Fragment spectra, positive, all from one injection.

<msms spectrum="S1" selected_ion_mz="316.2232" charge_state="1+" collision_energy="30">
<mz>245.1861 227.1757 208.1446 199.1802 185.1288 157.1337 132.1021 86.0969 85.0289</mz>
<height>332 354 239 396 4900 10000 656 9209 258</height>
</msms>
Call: Ion C15H30N3O4+, likely [M+H]+ of C15H29N3O4; structure open. (p = 0.99). Retention time: 230 s.
Peak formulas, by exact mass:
  86.0969: C5H12N+
  132.1021: C6H14NO2+
  157.1337: C8H17N2O+
  185.1288: C9H17N2O2+
Structure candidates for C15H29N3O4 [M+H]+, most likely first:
  Ala-Ile-Ile, CCC(C)C(NC(=O)C(NC(=O)C(C)N)C(C)CC)C(=O)O: 0.08
  Ala-Ile-Leu, CCC(C)C(NC(=O)C(C)N)C(=O)NC(CC(C)C)C(=O)O: 0.06
  Ala-Leu-Ile, CCC(C)C(NC(=O)C(CC(C)C)NC(=O)C(C)N)C(=O)O: 0.05
  Ala-Leu-Leu, CC(C)CC(NC(=O)C(CC(C)C)NC(=O)C(C)N)C(=O)O: 0.03
  none of these: 0.78

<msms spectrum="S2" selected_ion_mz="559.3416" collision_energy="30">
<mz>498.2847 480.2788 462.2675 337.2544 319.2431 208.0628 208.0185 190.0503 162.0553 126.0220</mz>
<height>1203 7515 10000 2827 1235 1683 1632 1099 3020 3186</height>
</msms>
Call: No annotation. Retention time: 232 s.

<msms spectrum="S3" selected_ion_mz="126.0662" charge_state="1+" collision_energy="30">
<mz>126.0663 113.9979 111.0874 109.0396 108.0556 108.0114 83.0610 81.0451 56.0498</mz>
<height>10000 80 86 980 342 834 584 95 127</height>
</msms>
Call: Ion C5H8N3O+, likely [M+H]+ of C5H7N3O; structure open. Likely class: Diazines. (p = 0.95). Retention time: 234 s.
Peak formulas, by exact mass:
  56.0498: C3H6N+ loss of C2H2N2O
  81.0451: C4H5N2+ loss of CH3NO
  83.0610: C4H7N2+ loss of HNCO
  108.0556: C5H6N3+ loss of H2O
  109.0396: C5H5N2O+ loss of NH3
  126.0663: C5H8N3O+ precursor
Structure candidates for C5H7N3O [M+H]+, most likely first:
  5-methylcytosine, Cc1cnc(=O)[nH]c1N: 0.50
  1-Methylcytosine, Cn1ccc(N)nc1=O: 0.04
  none of these: 0.46

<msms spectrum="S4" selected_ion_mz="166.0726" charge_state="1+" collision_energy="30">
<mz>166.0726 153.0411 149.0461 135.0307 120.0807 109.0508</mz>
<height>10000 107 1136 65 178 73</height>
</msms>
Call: Composition C6H8N5O+; not identified further. (p = 1.00). Retention time: 234 s.
Peak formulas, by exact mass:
  109.0508: C4H5N4+ loss of C2H3NO
  135.0307: C5H3N4O+ loss of CH5N
  149.0461: C6H5N4O+ loss of NH3
  166.0726: C6H8N5O+ precursor

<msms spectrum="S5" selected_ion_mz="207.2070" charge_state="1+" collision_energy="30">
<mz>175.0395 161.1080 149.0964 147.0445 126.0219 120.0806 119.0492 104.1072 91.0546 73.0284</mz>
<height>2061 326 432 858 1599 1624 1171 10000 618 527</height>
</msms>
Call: Composition C10H27N2O2+; not identified further. (p = 0.98). Retention time: 235 s.
Peak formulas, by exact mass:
  73.0284: C3H5O2+
  104.1072: C5H14NO+

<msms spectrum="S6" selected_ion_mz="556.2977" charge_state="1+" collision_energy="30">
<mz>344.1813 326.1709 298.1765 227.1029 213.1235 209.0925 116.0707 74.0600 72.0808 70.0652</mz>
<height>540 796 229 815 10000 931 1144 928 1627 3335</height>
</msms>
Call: Ion C25H42N5O9+, likely [M+H]+ of C25H41N5O9; structure open. (p = 0.99). Retention time: 235 s.
Peak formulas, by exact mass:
  70.0652: C4H8N+
  72.0808: C4H10N+
  74.0600: C3H8NO+
  116.0707: C5H10NO2+
  209.0925: C10H13N2O3+
  213.1235: C10H17N2O3+
  227.1029: C10H15N2O4+
  326.1709: C15H24N3O5+
  344.1813: C15H26N3O6+
Structure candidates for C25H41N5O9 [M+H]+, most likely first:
  CC(=O)NC(C(=O)NC(C(=O)NC(C(=O)N1CCCC1C(=O)N1CCCC1C(=O)O)C(C)C)C(C)O)C(C)O (in silico): 0.20
  none of these: 0.80

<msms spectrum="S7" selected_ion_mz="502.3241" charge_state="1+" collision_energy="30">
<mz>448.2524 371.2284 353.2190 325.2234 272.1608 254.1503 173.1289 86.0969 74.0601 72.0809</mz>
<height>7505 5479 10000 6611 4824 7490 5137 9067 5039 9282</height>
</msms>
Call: Ion C23H44N5O7+, likely [M+H]+ of C23H43N5O7; structure open. (p = 0.98). Retention time: 236 s.
Peak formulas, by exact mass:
  72.0809: C4H10N+
  74.0601: C3H8NO+
  86.0969: C5H12N+
  173.1289: C8H17N2O2+
  254.1503: C12H20N3O3+
  272.1608: C12H22N3O4+
  353.2190: C17H29N4O4+
  371.2284: C17H31N4O5+

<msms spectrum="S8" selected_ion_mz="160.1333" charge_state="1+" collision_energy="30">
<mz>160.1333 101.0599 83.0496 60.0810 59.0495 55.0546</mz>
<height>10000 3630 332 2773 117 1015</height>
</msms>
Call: Composition C8H18NO2+; not identified further. (p = 1.00). Retention time: 236 s.
Peak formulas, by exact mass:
  55.0546: C4H7+
  60.0810: C3H10N+
  83.0496: C5H7O+ loss of C3H11NO
  101.0599: C5H9O2+ loss of C3H9N
  160.1333: C8H18NO2+ precursor

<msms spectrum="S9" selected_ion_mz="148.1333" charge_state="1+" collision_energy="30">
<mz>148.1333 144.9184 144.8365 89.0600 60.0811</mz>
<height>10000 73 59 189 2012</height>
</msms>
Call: Composition C7H18NO2+; not identified further. (p = 0.99). Retention time: 237 s.
Peak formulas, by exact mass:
  60.0811: C3H10N+ loss of C4H8O2
  148.1333: C7H18NO2+ precursor

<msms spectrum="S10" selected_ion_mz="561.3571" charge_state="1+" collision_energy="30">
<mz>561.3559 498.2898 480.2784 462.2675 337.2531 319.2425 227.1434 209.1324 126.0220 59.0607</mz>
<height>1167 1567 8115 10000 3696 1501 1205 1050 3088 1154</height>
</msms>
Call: Ion C28H53N2O7S+, likely [M+NH4]+ of C28H49NO7S; structure open. (p = 0.81). Retention time: 238 s.
Peak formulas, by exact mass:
  59.0607: C2H7N2+
  126.0220: C2H8NO3S+
  227.1434: C16H19O+
  319.2425: C16H35N2O2S+
  337.2531: C16H37N2O3S+
  462.2675: C26H40NO4S+ loss of C2H13NO3
  480.2784: C26H42NO5S+ loss of C2H11NO2
  498.2898: C26H44NO6S+ loss of C2H9NO
  561.3559: C28H53N2O7S+ precursor
Structure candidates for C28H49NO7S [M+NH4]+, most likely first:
  CCOC1CCC2(C)C(C1)CC(O)C1C2CC(O)C2(C)C(C(C)CCC(=O)NCCS(=O)(=O)O)CCC12 (in silico): 0.07
  CCOC1CC2CC(O)CCC2(C)C2CC(O)C3(C)C(C(C)CCC(=O)NCCS(=O)(=O)O)CCC3C12 (in silico): 0.06
  none of these: 0.87

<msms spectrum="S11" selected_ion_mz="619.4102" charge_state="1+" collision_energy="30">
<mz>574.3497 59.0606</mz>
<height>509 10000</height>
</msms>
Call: Unknown. Retention time: 239 s.

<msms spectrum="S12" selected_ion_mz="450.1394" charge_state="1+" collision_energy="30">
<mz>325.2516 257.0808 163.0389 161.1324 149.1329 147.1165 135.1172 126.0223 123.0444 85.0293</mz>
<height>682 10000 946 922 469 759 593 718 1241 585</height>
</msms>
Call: Ion C21H24NO10+, likely [M+NH4]+ of C21H20O10; structure open. (p = 0.94). Retention time: 240 s.
Peak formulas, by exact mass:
  85.0293: C4H5O2+
  123.0444: C7H7O2+
  135.1172: C10H15+
  147.1165: C11H15+
  149.1329: C11H17+
  161.1324: C12H17+
  163.0389: C9H7O3+
  257.0808: C15H13O4+
Structure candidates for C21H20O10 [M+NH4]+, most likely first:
  O=C1c2ccc(O)cc2OCC1c1ccc(OC2OC(C(=O)O)C(O)C(O)C2O)cc1 (in silico): 0.18
  Dihydrodaidzein 7-O-glucuronide, O=C1c2ccc(OC3OC(C(=O)O)C(O)C(O)C3O)cc2OCC1c1ccc(O)cc1: 0.11
  none of these: 0.71

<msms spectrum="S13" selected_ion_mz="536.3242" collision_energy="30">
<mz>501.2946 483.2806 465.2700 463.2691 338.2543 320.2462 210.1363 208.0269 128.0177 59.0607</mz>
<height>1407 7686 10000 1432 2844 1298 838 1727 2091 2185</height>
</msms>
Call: No confident match or formula. Retention time: 243 s.

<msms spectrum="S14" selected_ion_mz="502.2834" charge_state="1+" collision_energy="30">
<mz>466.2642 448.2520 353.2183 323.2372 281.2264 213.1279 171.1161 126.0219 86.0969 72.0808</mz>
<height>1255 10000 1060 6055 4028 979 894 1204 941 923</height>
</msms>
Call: Level 3: C25H43NO7S | [M+H]+ | O=S(=O)(O)CCNC(=O)CC(C)C1CCC2C3C(O)CC4CC(O)CCC4(C)C3CC(O)C12C or isomer. Retention time: 244 s.
Peak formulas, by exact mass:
  126.0219: C2H8NO3S+
  171.1161: C13H15+
  213.1279: C15H17O+
  323.2372: C23H31O+
  448.2520: C25H38NO4S+ loss of 3 H2O

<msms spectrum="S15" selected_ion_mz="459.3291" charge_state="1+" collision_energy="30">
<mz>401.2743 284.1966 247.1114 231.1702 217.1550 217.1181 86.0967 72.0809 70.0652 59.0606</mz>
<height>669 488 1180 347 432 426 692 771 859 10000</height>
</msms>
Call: Ion C21H43N6O5+; neutral C21H42N6O5, RDBE 4; structure open. Retention time: 245 s.
Peak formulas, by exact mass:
  59.0606: C2H7N2+
  70.0652: C4H8N+
  72.0809: C4H10N+
  86.0967: C5H12N+
  217.1181: C9H17N2O4+
  217.1550: C10H21N2O3+
  284.1966: C14H26N3O3+

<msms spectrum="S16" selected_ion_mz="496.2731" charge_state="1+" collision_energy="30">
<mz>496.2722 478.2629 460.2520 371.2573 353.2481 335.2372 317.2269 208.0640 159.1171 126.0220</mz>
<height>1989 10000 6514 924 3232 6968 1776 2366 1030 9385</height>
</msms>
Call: Composition C26H42NO6S+; not identified further. Likely class: Steroids and steroid derivatives. (p = 1.00). Retention time: 245 s.
Peak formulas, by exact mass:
  126.0220: C2H8NO3S+
  159.1171: C12H15+
  208.0640: C7H14NO4S+
  317.2269: C24H29+
  335.2372: C24H31O+
  353.2481: C24H33O2+
  460.2520: C26H38NO4S+ loss of 2 H2O
  478.2629: C26H40NO5S+ loss of H2O
  496.2722: C26H42NO6S+ precursor

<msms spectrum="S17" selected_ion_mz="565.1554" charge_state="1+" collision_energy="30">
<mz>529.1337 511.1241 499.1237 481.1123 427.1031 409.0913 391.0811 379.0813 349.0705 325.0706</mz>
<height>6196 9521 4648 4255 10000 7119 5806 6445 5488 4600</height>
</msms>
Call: Neutral formula C26H28O14 ([M+H]+); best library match Isoschaftoside, SMILES C1(O)COC(c2c(O)c(C3OC(CO)C(O)C(O)C3O)c3oc(-c4ccc(O)cc4)cc(=O)c3c2O)C(O)C1O. The isomer Schaftoside (O=c1cc(-c2ccc(O)cc2)oc2c(C3OCC(O)C(O)C3O)c(O)c(C3OC(CO)C(O)C(O)C3O)c(O)c12) fits about as well. Retention time: 246 s.
Peak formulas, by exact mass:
  325.0706: C18H13O6+
  427.1031: C22H19O9+
  481.1123: C25H21O10+ loss of CH8O4
  499.1237: C25H23O11+ loss of CH6O3
  511.1241: C26H23O11+ loss of 3 H2O
  529.1337: C26H25O12+ loss of 2 H2O

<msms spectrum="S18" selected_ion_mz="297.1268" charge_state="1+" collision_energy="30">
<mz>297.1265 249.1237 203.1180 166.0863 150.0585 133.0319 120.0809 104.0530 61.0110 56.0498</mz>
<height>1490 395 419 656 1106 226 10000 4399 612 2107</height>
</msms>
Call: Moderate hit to H-Phe-Met-OH, CSCCC(NC(=O)C(N)Cc1ccccc1)C(=O)O; C14H20N2O3S as [M+H]+. The formula is firmer than the structure. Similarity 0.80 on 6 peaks. Retention time: 246 s.
Peak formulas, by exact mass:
  56.0498: C3H6N+
  104.0530: C4H10NS+
  120.0809: C8H10N+
  133.0319: C5H9O2S+
  150.0585: C5H12NO2S+
  203.1180: C12H15N2O+ loss of C2H6O2S
  249.1237: C13H17N2O3+ loss of CH4S
  297.1265: C14H21N2O3S+ precursor

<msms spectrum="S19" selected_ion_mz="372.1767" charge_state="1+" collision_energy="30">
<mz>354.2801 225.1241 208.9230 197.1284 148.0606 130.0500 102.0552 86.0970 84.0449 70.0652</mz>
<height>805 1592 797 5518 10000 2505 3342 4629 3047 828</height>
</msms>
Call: Ion C16H26N3O7+, likely [M+H]+ of C16H25N3O7; structure open. (p = 0.93). Retention time: 248 s.
Peak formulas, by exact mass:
  70.0652: C4H8N+
  84.0449: C4H6NO+
  86.0970: C5H12N+
  102.0552: C4H8NO2+
  130.0500: C5H8NO3+
  148.0606: C5H10NO4+
  197.1284: C10H17N2O2+
  225.1241: C11H17N2O3+
Structure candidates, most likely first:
  CC(C)CC(NC(=O)C1CCC(=O)N1)C(=O)NC(CCC(=O)O)C(=O)O as [M+H]+ (in silico): 0.15
  Glu-Leu-Glu, CC(C)CC(NC(=O)C(N)CCC(=O)O)C(=O)NC(CCC(=O)O)C(=O)O as [M+H-H2O]+: 0.10
  none of these: 0.75

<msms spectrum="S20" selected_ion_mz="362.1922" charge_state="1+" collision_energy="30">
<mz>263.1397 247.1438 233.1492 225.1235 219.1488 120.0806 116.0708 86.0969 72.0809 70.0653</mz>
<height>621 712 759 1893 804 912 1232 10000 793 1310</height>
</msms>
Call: Ion formula probably C15H28N3O7+. (p = 0.74). Retention time: 249 s.
Peak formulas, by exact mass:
  70.0653: C4H8N+
  72.0809: C4H10N+
  86.0969: C5H12N+
  116.0708: C5H10NO2+
  120.0806: C8H10N+
  219.1488: C13H19N2O+
  225.1235: C11H17N2O3+
  233.1492: C10H21N2O4+
  247.1438: C14H19N2O2+
  263.1397: C14H19N2O3+ loss of CH9NO4
Structure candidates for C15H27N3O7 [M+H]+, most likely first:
  Leu-Glu-Thr, CC(C)CC(N)C(=O)NC(CCC(=O)O)C(=O)NC(C(=O)O)C(C)O: 0.10
  Ile-Glu-Thr, CCC(C)C(N)C(=O)NC(CCC(=O)O)C(=O)NC(C(=O)O)C(C)O: 0.08
  none of these: 0.82

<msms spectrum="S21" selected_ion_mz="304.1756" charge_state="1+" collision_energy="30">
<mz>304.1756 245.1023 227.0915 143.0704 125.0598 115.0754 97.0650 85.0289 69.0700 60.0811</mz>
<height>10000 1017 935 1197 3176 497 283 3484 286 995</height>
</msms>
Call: Fragments are those of a acylcarnitine. Mass fits CAR 7:1;O2, C14H25NO6, as [M+H]+. Retention time: 250 s.
Peak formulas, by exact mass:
  60.0811: C3H10N+
  69.0700: C5H9+
  85.0289: C4H5O2+
  97.0650: C6H9O+
  115.0754: C6H11O2+
  125.0598: C7H9O2+
  143.0704: C7H11O3+
  227.0915: C11H15O5+ loss of C3H11NO
  245.1023: C11H17O6+ loss of C3H9N
  304.1756: C14H26NO6+ precursor

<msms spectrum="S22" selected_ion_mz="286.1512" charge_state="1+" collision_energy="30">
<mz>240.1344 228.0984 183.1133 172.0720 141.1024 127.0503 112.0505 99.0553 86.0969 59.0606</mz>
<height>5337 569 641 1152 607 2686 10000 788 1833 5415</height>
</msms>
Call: Ion formula probably C11H20N5O4+. (p = 0.84). Retention time: 250 s.
Peak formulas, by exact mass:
  59.0606: C2H7N2+
  86.0969: C5H12N+
  99.0553: C4H7N2O+
  112.0505: C4H6N3O+
  127.0503: C5H7N2O2+
  141.1024: C7H13N2O+
  172.0720: C6H10N3O3+
  183.1133: C9H15N2O2+
  228.0984: C9H14N3O4+ loss of C2H6N2

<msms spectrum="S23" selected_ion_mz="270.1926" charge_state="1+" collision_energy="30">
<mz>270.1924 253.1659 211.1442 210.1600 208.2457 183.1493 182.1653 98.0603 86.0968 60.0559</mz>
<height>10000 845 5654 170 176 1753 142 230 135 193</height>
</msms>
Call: Ion C12H24N5O2+, likely [M+H]+ of C12H23N5O2; structure open. (p = 0.96). Retention time: 250 s.
Peak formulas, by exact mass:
  98.0603: C5H8NO+
  183.1493: C10H19N2O+ loss of C2H5N3O
  211.1442: C11H19N2O2+ loss of CH5N3
  253.1659: C12H21N4O2+ loss of NH3
  270.1924: C12H24N5O2+ precursor
Structure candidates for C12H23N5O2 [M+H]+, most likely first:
  cyclo(L-Leu-Arg), CC(C)CC1NC(=O)C(CCCNC(=N)N)NC1=O: 0.44
  CCC(C)C1NC(=O)C(CCCNC(=N)N)NC1=O (in silico): 0.07
  none of these: 0.49

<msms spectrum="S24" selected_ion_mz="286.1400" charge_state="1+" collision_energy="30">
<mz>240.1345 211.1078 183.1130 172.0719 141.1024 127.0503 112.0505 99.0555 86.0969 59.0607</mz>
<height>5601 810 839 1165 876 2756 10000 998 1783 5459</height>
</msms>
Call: Composition C12H20N3O5+; not identified further. Likely class: Carboxylic acids and derivatives. (p = 0.98). Retention time: 251 s.
Peak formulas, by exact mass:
  59.0607: C2H7N2+
  86.0969: C5H12N+
  99.0555: C4H7N2O+
  112.0505: C4H6N3O+
  127.0503: C5H7N2O2+
  141.1024: C7H13N2O+
  172.0719: C6H10N3O3+
  183.1130: C9H15N2O2+
  211.1078: C10H15N2O3+ loss of C2H5NO2
  240.1345: C11H18N3O3+ loss of CH2O2

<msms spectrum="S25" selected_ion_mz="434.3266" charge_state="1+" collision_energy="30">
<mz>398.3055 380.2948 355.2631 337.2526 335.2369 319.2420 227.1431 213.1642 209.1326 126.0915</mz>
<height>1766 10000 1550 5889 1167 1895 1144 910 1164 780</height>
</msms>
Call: Composition C26H44NO4+; not identified further. (p = 0.93). Retention time: 251 s.
Peak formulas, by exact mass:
  126.0915: C7H12NO+
  209.1326: C16H17+
  213.1642: C16H21+
  227.1431: C16H19O+
  319.2420: C24H31+
  335.2369: C24H31O+ loss of C2H13NO3
  337.2526: C24H33O+ loss of C2H11NO3
  355.2631: C24H35O2+ loss of C2H9NO2
  380.2948: C26H38NO+ loss of 3 H2O
  398.3055: C26H40NO2+ loss of 2 H2O

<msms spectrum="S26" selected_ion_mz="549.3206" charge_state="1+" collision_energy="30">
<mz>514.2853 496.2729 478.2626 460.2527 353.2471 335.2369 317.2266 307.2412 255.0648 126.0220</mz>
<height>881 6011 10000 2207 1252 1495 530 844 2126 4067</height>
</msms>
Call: Ion C26H49N2O8S+, likely [M+NH4]+ of C26H45NO8S; structure open. Likely class: Steroids and steroid derivatives. (p = 0.94). Retention time: 251 s.
Peak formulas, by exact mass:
  126.0220: C2H8NO3S+
  307.2412: C15H35N2O2S+
  317.2266: C16H33N2O2S+
  460.2527: C26H38NO4S+ loss of H11NO4
  478.2626: C26H40NO5S+ loss of H9NO3
  496.2729: C26H42NO6S+ loss of 2 H2O + NH3
  514.2853: C26H44NO7S+ loss of H2O + NH3
Structure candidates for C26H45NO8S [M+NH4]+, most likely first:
  CC(CCC(=O)NCCS(=O)(=O)O)C1CCC2(O)C3C(O)CC4CC(O)CC(O)C4(C)C3CCC12C: 0.09
  CC(CCC(=O)NCCS(=O)(=O)O)C1CCC2C3C(O)CC4C(O)C(O)CCC4(C)C3CC(O)C12C: 0.05
  CC(CCC(=O)NCCS(=O)(=O)O)C1CCC2C3C(O)C(O)C4CC(O)C(O)CC4(C)C3CCC12C (in silico): 0.04
  none of these: 0.82

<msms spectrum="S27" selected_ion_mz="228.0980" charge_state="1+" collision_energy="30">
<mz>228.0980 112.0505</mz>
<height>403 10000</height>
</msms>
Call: Ion C9H14N3O4+, likely [M+H]+ of C9H13N3O4; structure open. (p = 0.99). Retention time: 251 s.
Peak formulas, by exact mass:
  112.0505: C4H6N3O+
  228.0980: C9H14N3O4+ precursor
Structure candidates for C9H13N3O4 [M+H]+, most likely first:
  Deoxycytidine, N=c1ccn(C2CC(O)C(CO)O2)c(O)n1: 0.45
  O=c1nccc(NC2CC(O)C(CO)O2)[nH]1: 0.05
  none of these: 0.50

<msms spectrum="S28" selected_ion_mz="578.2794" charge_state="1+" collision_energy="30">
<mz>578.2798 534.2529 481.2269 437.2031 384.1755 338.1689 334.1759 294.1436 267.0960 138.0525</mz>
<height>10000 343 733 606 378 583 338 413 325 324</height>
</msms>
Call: Ion C25H41N5NaO9+, likely [M+Na]+ of C25H41N5O9; structure open. (p = 0.91). Retention time: 254 s.
Peak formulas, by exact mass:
  138.0525: C5H9NNaO2+
  267.0960: C10H16N2NaO5+
  294.1436: C12H21N3NaO4+
  334.1759: C17H24N3O4+
  338.1689: C14H25N3NaO5+
  437.2031: C20H29N4O7+
  481.2269: C20H34N4NaO8+ loss of C5H7NO
  534.2529: C23H37N5NaO8+ loss of C2H4O
  578.2798: C25H41N5NaO9+ precursor

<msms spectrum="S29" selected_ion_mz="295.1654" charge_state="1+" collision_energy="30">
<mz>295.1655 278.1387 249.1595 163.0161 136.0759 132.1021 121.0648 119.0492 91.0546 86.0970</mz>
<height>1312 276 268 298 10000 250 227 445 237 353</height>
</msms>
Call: [M+H]+ of C15H22N2O4: H-Tyr-Leu-OH, CC(C)CC(NC(=O)C(N)Cc1ccc(O)cc1)C(=O)O, or an isomer much like it. (p = 0.93). Retention time: 254 s.
Peak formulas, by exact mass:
  119.0492: C8H7O+
  136.0759: C8H10NO+
  295.1655: C15H23N2O4+ precursor
Structure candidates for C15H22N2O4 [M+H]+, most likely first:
  H-Tyr-Leu-OH, CC(C)CC(NC(=O)C(N)Cc1ccc(O)cc1)C(=O)O: 0.40
  H-Tyr-Ile-OH, CCC(C)C(NC(=O)C(N)Cc1ccc(O)cc1)C(=O)O: 0.09
  none of these: 0.51

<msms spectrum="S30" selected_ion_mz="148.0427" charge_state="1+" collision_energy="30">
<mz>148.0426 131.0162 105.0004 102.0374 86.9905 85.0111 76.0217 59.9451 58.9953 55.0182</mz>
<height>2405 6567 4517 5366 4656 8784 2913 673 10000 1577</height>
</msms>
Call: Composition C5H10NO2S+; not identified further. (p = 1.00). Retention time: 257 s.
Peak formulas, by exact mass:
  55.0182: C3H3O+ loss of C2H7NOS
  58.9953: C2H3S+ loss of C3H7NO2
  76.0217: C2H6NS+ loss of C3H4O2
  85.0111: C4H5S+ loss of CH5NO2
  86.9905: C3H3OS+ loss of C2H7NO
  102.0374: C4H8NS+ loss of CH2O2
  105.0004: C3H5O2S+ loss of C2H5N
  131.0162: C5H7O2S+ loss of NH3
  148.0426: C5H10NO2S+ precursor

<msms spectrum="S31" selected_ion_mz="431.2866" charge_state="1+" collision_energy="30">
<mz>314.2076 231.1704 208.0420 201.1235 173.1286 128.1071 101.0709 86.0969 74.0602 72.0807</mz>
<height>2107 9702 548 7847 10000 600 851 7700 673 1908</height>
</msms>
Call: Ion C20H39N4O6+, likely [M+H]+ of C20H38N4O6; structure open. (p = 0.94). Retention time: 258 s.
Peak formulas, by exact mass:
  72.0807: C4H10N+
  74.0602: C3H8NO+
  86.0969: C5H12N+
  101.0709: C4H9N2O+
  128.1071: C7H14NO+
  173.1286: C8H17N2O2+
  201.1235: C9H17N2O3+
  231.1704: C11H23N2O3+
  314.2076: C15H28N3O4+
Structure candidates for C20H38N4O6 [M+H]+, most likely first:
  CC(C)CC(NC(=O)C(NC(=O)C(NC(=O)C(N)C(C)O)C(C)C)C(C)C)C(=O)O (in silico): 0.08
  CCC(C)C(NC(=O)C(NC(=O)C(NC(=O)C(N)C(C)O)C(C)C)C(C)C)C(=O)O (in silico): 0.06
  none of these: 0.86

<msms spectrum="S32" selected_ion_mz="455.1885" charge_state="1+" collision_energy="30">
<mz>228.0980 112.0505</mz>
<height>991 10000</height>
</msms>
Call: Composition C18H27N6O8+; not identified further. (p = 0.97). Retention time: 258 s.
Peak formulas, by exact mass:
  112.0505: C4H6N3O+
  228.0980: C9H14N3O4+
Structure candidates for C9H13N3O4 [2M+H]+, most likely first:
  Deoxycytidine, N=c1ccn(C2CC(O)C(CO)O2)c(O)n1: 0.30
  CC1OC(n2ccc(N)nc2=O)C(O)C1O: 0.03
  none of these: 0.67

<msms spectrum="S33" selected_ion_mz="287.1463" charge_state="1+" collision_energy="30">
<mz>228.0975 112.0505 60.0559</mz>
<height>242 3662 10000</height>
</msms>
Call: Composition C10H19N6O4+; not identified further. (p = 0.98). Retention time: 259 s.
Peak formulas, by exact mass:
  112.0505: C4H6N3O+

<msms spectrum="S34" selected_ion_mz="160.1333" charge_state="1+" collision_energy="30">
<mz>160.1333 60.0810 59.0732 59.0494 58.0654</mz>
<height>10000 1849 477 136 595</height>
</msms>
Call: Composition C8H18NO2+; not identified further. (p = 1.00). Retention time: 261 s.
Peak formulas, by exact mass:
  58.0654: C3H8N+
  59.0494: C3H7O+
  60.0810: C3H10N+
  160.1333: C8H18NO2+ precursor

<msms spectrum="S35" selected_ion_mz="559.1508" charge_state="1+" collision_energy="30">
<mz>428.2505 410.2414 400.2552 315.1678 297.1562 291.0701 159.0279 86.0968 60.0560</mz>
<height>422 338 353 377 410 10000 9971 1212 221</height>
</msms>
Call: Composition C20H24N8NaO10+; not identified further. (p = 0.94). Retention time: 262 s.
Peak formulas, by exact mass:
  86.0968: C5H12N+
  159.0279: C5H4N4NaO+
  291.0701: C10H12N4NaO5+
  297.1562: C13H21N4O4+

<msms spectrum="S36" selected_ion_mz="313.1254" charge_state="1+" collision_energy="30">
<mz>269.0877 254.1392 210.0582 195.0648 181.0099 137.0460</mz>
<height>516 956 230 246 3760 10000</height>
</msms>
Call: Not annotated. Retention time: 262 s.

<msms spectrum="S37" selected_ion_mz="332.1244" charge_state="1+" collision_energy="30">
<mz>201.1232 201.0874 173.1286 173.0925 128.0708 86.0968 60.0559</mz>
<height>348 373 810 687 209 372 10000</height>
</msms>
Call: Formula C16H17N3O5 ([M+H]+), rings plus double bonds: 10. No structure assigned. Retention time: 263 s.
Peak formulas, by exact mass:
  173.0925: C7H13N2O3+

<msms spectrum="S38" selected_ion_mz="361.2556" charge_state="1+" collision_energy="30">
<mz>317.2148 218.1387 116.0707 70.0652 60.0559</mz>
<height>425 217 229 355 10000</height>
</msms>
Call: Unassigned. Retention time: 263 s.

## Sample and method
Instrument: Thermo Q Exactive HF hybrid Orbitrap
Sample: run type: pooled QC; chromatography: HILIC; XBridge BEH Amide (100 x 2.1mm,2.5um); material: Feces
Dataset: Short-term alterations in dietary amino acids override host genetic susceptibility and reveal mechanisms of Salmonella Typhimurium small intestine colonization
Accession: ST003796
